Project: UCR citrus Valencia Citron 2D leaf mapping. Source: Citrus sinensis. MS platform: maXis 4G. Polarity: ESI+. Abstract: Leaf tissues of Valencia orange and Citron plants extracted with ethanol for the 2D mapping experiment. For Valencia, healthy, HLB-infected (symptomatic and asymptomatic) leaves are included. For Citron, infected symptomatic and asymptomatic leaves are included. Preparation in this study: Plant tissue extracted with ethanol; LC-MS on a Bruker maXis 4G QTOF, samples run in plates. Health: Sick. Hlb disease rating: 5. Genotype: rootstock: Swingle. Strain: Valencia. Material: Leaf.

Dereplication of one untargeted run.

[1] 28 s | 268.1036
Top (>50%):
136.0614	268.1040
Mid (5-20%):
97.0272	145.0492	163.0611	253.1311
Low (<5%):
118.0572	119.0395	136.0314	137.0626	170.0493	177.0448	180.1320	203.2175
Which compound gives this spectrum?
Likely formula C10H13N5O4 ([M+H]+, ion C10H14N5O4+).
Peaks: m/z 97.0272 C5H5O2+ (C5H9N5O2 lost); m/z 136.0614 C5H6N5+ (C5H8O4 lost); m/z 163.0611 C7H7N4O+ (C3H7NO3 lost); m/z 268.1040 precursor
Structure candidates for C10H13N5O4 [M+H]+, most likely first: 21% Adenosine, Nc1ncnc2c1ncn2C1OC(CO)C(O)C1O; 4% 2-(hydroxymethyl)-5-(2-imino-1H-purin-9-yl)oxolane-3,4-diol, N=c1nc2c(c[nH]1)ncn2C1OC(CO)C(O)C1O; 75% something else

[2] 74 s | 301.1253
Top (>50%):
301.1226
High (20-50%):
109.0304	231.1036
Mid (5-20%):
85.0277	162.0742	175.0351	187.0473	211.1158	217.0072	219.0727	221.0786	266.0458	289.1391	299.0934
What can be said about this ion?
No annotation.

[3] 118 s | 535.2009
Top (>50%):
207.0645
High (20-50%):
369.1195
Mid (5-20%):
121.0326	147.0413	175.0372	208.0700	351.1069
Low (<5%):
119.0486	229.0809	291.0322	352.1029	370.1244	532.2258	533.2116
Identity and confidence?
Likely formula C23H34O14 ([M+H]+, ion C23H35O14+).
Peaks: m/z 119.0486 C8H7O+; m/z 175.0372 C10H7O3+; m/z 207.0645 C11H11O4+; m/z 369.1195 C17H21O9+ (C6H14O5 lost)
Structure candidates for C23H34O14 [M+H]+, most likely first: 20% COc1cc(C=CC(=O)OCC2OC(OCC(O)C(O)C(O)C(C)O)C(O)C(O)C2O)cc(OC)c1O (in silico); 80% something else

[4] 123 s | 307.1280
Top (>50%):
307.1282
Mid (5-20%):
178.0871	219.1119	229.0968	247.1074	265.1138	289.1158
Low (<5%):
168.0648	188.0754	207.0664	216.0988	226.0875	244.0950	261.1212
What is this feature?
Ion formula probably C15H19N2O5+.
Peaks: m/z 168.0648 C8H10NO3+ (C7H9NO2 lost); m/z 178.0871 C10H12NO2+ (C5H7NO3 lost); m/z 207.0664 C11H11O4+ (C4H8N2O lost); m/z 219.1119 C12H15N2O2+ (C3H4O3 lost); m/z 226.0875 C14H12NO2+ (CH7NO3 lost); m/z 229.0968 C13H13N2O2+ (C2H6O3 lost); m/z 244.0950 C14H14NO3+ (CH5NO2 lost); m/z 247.1074 C13H15N2O3+ (C2H4O2 lost); m/z 261.1212 C14H17N2O3+ (CH2O2 lost); m/z 289.1158 C15H17N2O4+ (H2O lost); m/z 307.1282 precursor

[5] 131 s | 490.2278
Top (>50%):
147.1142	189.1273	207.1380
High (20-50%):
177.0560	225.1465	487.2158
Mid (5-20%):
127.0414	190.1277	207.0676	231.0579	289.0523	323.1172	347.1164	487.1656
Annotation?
The ion is C22H36NO11+.
Peaks: m/z 189.1273 C13H17O+; m/z 207.1380 C13H19O2+; m/z 225.1465 C13H21O3+; m/z 289.0523 C11H13O9+

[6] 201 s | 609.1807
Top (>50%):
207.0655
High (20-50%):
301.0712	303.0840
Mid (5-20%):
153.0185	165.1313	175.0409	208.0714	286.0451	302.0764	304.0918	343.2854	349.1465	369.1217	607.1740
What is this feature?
The ion is C28H33O15+.
Peaks: m/z 153.0185 C7H5O4+; m/z 207.0655 C11H11O4+; m/z 301.0712 C16H13O6+; m/z 303.0840 C16H15O6+; m/z 349.1465 C15H25O9+

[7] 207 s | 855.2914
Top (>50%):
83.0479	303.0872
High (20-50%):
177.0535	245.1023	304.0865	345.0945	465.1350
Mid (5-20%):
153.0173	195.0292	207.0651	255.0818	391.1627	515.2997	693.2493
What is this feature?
Likely formula C39H50O21 ([M+H]+, ion C39H51O21+).
Peaks: m/z 83.0479 C5H7O+; m/z 153.0173 C7H5O4+; m/z 177.0535 C10H9O3+; m/z 195.0292 C9H7O5+; m/z 207.0651 C11H11O4+; m/z 245.1023 C11H17O6+; m/z 255.0818 C19H11O+; m/z 303.0872 C16H15O6+; m/z 345.0945 C18H17O7+; m/z 515.2997 C30H43O7+

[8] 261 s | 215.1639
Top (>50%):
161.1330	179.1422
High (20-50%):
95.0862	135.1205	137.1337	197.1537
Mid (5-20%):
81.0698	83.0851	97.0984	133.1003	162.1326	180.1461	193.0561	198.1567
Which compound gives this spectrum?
Likely formula C12H22O3 ([M+H]+, ion C12H23O3+).
Peaks: m/z 81.0698 C6H9+ (C6H14O3 lost); m/z 83.0851 C6H11+ (C6H12O3 lost); m/z 95.0862 C7H11+ (C5H12O3 lost); m/z 133.1003 C10H13+ (C2H10O3 lost); m/z 161.1330 C12H17+ (3 H2O lost); m/z 179.1422 C12H19O+ (2 H2O lost); m/z 197.1537 C12H21O2+ (H2O lost)

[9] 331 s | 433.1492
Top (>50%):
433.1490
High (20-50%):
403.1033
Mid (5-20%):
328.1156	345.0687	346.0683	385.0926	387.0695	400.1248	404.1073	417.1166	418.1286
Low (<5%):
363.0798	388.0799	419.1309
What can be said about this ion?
Likely formula C22H24O9 ([M+H]+, ion C22H25O9+).
Peaks: m/z 385.0926 C20H17O8+ (C2H8O lost); m/z 403.1033 C20H19O9+ (C2H6 lost); m/z 417.1166 C21H21O9+ (CH4 lost); m/z 433.1490 precursor

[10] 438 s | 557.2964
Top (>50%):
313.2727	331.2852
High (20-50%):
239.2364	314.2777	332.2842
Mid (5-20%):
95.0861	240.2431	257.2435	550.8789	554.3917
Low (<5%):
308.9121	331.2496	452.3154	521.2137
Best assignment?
Likely formula C25H48O11S ([M+H]+, ion C25H49O11S+).
Peaks: m/z 95.0861 C7H11+; m/z 239.2364 C16H31O+; m/z 313.2727 C19H37O3+; m/z 331.2496 C18H35O5+; m/z 331.2852 C19H39O4+

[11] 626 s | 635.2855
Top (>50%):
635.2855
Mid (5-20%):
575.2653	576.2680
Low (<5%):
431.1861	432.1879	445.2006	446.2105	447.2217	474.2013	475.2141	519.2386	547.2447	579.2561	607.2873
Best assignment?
Likely formula C37H38N4O6 ([M+H]+, ion C37H39N4O6+).
Peaks: m/z 432.1879 C25H26N3O4+; m/z 446.2105 C31H28NO2+ (C6H11N3O4 lost); m/z 447.2217 C22H31N4O6+ (C15H8 lost); m/z 519.2386 C32H31N4O3+ (C5H8O3 lost); m/z 575.2653 C35H35N4O4+ (C2H4O2 lost); m/z 579.2561 C34H35N4O5+ (C3H4O lost); m/z 607.2873 C36H39N4O5+ (CO lost); m/z 635.2855 precursor
